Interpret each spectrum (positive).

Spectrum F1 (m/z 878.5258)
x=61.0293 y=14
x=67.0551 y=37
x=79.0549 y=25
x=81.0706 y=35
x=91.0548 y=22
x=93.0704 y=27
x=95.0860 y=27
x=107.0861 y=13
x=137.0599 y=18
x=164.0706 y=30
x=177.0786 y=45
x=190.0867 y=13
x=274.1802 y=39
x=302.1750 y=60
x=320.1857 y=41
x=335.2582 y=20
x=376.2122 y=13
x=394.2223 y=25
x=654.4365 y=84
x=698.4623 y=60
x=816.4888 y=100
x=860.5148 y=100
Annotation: Main product ions: 816.4888 C45H70NO12+, 654.4365 C39H60NO7+. Likely formula C47H75NO14 ([M+H]+, ion C47H76NO14+). (p = 0.92). Collision energy 27.5.

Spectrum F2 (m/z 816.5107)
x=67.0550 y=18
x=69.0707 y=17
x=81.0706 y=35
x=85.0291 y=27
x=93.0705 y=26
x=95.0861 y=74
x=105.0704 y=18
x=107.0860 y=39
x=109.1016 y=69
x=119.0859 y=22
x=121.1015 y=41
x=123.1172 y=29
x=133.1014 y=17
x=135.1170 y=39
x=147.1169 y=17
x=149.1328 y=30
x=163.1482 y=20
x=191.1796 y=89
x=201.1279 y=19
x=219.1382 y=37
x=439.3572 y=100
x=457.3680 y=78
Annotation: Fragment formulas: 457.3680 C30H49O3+, 439.3572 C30H47O2+, 191.1796 C14H23+, 95.0861 C7H11+. Likely formula C42H70O14 ([M+NH4]+, ion C42H74NO14+). Class: Prenol lipids. (p = 0.98). Collision energy 27.5.

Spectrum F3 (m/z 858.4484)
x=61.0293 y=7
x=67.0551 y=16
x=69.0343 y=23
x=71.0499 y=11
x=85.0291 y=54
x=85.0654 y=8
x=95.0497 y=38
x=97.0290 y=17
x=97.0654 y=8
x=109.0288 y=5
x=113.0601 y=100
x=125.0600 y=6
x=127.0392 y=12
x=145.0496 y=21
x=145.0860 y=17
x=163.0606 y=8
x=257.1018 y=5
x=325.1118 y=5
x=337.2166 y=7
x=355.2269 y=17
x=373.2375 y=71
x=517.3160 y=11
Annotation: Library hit: COC1CC(OC2CCC3(C)C(CCC45CCC(C6=CC(=O)OC6)C(C)(CCC43)C5=O)C2)OC(C)C1OC1OC(COC2OC(CO)C(O)C(O)C2O)C(O)C(O)C1O; C42H64O17; [M+NH4]+. Stereochemistry is not determined. Collision energy 27.5.

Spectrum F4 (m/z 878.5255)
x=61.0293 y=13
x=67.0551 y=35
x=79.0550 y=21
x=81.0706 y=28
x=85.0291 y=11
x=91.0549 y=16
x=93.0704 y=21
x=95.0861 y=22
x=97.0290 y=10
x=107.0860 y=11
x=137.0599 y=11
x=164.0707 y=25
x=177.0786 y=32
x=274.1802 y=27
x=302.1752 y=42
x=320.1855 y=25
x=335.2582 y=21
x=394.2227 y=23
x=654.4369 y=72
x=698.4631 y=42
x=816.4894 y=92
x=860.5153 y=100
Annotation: Peaks explained: 860.5153 C47H74NO13+, 816.4894 C45H70NO12+, 654.4369 C39H60NO7+, 302.1752 C18H24NO3+. Likely formula C47H75NO14 ([M+H]+, ion C47H76NO14+). (p = 0.92). Collision energy 27.5.

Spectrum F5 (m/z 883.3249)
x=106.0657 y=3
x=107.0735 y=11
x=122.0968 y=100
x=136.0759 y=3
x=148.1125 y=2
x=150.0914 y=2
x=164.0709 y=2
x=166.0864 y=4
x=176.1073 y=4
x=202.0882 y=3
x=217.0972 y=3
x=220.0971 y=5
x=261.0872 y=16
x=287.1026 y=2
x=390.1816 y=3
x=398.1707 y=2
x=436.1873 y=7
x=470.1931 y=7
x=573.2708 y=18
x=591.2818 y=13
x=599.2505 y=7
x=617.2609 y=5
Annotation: Unassigned. Collision energy 27.5.

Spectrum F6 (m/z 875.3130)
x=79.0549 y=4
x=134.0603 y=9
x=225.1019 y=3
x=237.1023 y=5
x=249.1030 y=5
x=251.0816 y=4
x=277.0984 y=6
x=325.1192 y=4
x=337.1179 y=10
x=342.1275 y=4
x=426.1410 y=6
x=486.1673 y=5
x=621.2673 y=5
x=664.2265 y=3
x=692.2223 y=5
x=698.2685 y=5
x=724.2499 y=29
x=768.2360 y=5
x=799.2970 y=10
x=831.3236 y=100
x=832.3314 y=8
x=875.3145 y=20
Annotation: Unknown. Collision energy 27.5.

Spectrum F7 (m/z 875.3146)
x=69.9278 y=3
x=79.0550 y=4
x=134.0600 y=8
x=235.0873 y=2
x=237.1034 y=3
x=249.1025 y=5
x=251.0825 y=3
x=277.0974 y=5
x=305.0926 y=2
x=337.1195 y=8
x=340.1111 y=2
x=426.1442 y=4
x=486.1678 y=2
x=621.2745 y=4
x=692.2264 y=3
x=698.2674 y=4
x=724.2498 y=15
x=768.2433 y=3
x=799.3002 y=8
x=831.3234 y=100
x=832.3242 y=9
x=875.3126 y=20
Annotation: Not annotated. Collision energy 27.5.

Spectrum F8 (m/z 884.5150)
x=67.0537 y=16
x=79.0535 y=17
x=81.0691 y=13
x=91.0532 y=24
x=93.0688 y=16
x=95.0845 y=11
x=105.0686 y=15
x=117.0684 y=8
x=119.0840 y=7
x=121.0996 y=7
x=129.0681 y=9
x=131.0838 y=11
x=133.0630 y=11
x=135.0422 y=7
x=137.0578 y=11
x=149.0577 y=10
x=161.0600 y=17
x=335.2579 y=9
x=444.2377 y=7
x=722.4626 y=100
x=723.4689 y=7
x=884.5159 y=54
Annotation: No annotation. Collision energy 27.5.

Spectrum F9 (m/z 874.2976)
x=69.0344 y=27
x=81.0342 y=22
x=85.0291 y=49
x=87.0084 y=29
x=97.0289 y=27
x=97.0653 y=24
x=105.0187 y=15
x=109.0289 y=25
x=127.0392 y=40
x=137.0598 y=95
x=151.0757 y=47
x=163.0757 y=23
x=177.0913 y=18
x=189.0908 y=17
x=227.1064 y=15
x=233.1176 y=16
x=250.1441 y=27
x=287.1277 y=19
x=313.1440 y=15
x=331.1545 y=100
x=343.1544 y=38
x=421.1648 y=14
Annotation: The ion is C38H52NO22+. (p = 0.90). Collision energy 27.5.

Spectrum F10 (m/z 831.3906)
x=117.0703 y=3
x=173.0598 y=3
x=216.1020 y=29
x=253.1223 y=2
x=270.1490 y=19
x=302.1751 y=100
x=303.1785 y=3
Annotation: No confident match or formula. Collision energy 27.5.

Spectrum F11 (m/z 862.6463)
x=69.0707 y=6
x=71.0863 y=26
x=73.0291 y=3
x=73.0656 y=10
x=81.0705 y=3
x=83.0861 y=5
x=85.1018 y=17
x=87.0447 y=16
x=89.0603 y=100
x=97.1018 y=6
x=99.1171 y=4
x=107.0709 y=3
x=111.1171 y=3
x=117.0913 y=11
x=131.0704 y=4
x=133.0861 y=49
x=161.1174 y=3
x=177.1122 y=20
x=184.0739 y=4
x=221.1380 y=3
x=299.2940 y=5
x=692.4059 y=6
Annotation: Main product ions: 133.0861 C6H13O3+, 89.0603 C4H9O2+, 71.0863 C5H11+. Likely formula C43H88O15 ([M+NH4]+, ion C43H92NO15+). Class: Organooxygen compounds. (p = 0.93). Collision energy 27.5.
Ranked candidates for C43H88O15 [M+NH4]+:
CCCCCCCCCCCCCCCOCCOCCOCCOCCOCCOCCOCCOCCOCCOCCOCCOCCOCCOCCO (0.30)
other (0.70)

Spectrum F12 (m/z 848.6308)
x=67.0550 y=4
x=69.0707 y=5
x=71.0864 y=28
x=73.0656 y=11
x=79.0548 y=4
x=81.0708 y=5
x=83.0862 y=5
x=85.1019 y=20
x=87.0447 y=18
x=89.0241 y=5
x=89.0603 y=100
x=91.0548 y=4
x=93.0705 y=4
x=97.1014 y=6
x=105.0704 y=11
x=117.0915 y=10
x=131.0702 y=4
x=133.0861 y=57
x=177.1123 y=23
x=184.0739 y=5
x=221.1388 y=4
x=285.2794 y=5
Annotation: Fragment formulas: 177.1123 C8H17O4+, 133.0861 C6H13O3+, 89.0603 C4H9O2+, 71.0864 C5H11+. Likely formula C42H86O15 ([M+NH4]+, ion C42H90NO15+). Class: Organooxygen compounds. (p = 0.93). Collision energy 27.5.
Ranked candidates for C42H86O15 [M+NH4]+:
CCCCCCCCCCCCCCOCCOCCOCCOCCOCCOCCOCCOCCOCCOCCOCCOCCOCCOCCO (0.30)
other (0.70)

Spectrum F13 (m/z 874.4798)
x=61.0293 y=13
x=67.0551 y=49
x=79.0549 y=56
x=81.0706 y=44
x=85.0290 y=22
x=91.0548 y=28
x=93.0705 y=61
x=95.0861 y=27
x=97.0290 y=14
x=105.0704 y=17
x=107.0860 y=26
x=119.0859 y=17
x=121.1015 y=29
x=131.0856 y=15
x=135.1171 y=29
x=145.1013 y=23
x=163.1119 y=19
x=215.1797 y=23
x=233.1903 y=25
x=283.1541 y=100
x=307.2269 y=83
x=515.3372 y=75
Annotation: Peaks explained: 515.3372 C31H47O6+, 307.2269 C19H31O3+, 283.1541 C15H23O5+, 93.0705 C7H9+, 79.0549 C6H7+, 67.0551 C5H7+. Likely formula C43H68O17 ([M+NH4]+, ion C43H72NO17+). (p = 0.98). Collision energy 27.5.

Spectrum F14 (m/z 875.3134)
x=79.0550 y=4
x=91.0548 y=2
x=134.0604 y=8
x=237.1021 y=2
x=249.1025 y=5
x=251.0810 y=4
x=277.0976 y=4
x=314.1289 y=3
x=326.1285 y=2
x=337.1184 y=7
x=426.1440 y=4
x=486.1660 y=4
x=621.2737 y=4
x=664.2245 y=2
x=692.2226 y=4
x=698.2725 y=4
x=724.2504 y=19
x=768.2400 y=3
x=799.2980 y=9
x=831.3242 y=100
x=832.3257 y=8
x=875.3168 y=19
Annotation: No confident match or formula. Collision energy 27.5.

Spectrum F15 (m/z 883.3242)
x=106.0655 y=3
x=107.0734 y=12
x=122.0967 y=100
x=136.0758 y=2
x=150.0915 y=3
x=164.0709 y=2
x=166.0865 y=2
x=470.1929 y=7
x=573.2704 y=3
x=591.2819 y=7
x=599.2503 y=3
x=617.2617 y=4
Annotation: Unknown. Collision energy 27.5.

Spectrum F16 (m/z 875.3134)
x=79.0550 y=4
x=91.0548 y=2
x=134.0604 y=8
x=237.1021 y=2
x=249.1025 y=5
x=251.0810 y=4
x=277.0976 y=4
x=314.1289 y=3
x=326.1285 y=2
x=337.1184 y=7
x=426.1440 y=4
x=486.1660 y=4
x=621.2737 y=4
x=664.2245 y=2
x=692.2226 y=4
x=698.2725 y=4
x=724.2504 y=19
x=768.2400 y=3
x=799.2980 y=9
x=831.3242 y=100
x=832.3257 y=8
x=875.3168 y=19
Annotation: No annotation. Collision energy 27.5.

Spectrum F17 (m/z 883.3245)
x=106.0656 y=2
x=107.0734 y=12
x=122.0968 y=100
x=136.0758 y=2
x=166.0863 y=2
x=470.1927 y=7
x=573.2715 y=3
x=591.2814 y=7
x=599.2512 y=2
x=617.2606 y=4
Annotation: Not annotated. Collision energy 27.5.

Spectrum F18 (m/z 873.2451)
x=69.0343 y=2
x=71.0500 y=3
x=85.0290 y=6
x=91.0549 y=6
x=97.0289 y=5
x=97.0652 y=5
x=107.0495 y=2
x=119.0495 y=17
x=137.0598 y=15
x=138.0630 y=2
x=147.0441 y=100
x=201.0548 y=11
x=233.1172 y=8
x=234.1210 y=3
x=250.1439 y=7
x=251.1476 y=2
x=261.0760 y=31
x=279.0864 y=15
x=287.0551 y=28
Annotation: Assigned ions: 287.0551 C15H11O6+, 261.0760 C14H13O5+, 147.0441 C9H7O2+, 119.0495 C8H7O+. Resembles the [M+H]+ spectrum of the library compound (CC1OC(OC2C(Oc3c(-c4ccc(O)cc4)oc4cc(OC5OC(CO)C(O)C(O)C5OC(=O)C=Cc5ccc(O)cc5)cc(O)c4c3=O)OC(CO)C(O)C2O)C(O)C(O)C1O, m/z 903.2553); the precursor differs by -CH2O. (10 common, 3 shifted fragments) Formula C41H44O21, [M+H]+. The scaffold is a hypothesis. Collision energy 27.5.

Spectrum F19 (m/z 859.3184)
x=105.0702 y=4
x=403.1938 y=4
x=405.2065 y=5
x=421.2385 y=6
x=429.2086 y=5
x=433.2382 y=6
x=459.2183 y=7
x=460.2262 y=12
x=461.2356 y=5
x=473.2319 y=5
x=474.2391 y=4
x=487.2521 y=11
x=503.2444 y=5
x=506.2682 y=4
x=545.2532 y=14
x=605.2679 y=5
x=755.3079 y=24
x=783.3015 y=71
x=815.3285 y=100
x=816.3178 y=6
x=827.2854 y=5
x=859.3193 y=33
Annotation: Unknown. Collision energy 27.5.

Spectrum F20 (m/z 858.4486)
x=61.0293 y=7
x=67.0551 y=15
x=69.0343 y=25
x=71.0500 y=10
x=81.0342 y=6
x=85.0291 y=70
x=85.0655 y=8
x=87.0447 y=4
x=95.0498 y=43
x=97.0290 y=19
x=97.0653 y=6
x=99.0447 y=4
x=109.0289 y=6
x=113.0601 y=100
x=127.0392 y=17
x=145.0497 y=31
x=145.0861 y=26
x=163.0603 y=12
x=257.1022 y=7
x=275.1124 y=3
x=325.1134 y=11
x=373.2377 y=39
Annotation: C42H64O17, [M+NH4]+, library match (level 2). SMILES COC1CC(OC2CCC3(C)C(CCC45CCC(C6=CC(=O)OC6)C(C)(CCC43)C5=O)C2)OC(C)C1OC1OC(COC2OC(CO)C(O)C(O)C2O)C(O)C(O)C1O A positional isomer or stereoisomer could give the same spectrum. Class: Organic oxygen compounds > Organooxygen compounds. Collision energy 27.5.

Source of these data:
Study organism: Adiantum capillus-veneris
MS platform: Q Exactive
Study: Reference metabolome of Adiantum capillus-veneris, several tissues, redundant spectra removed
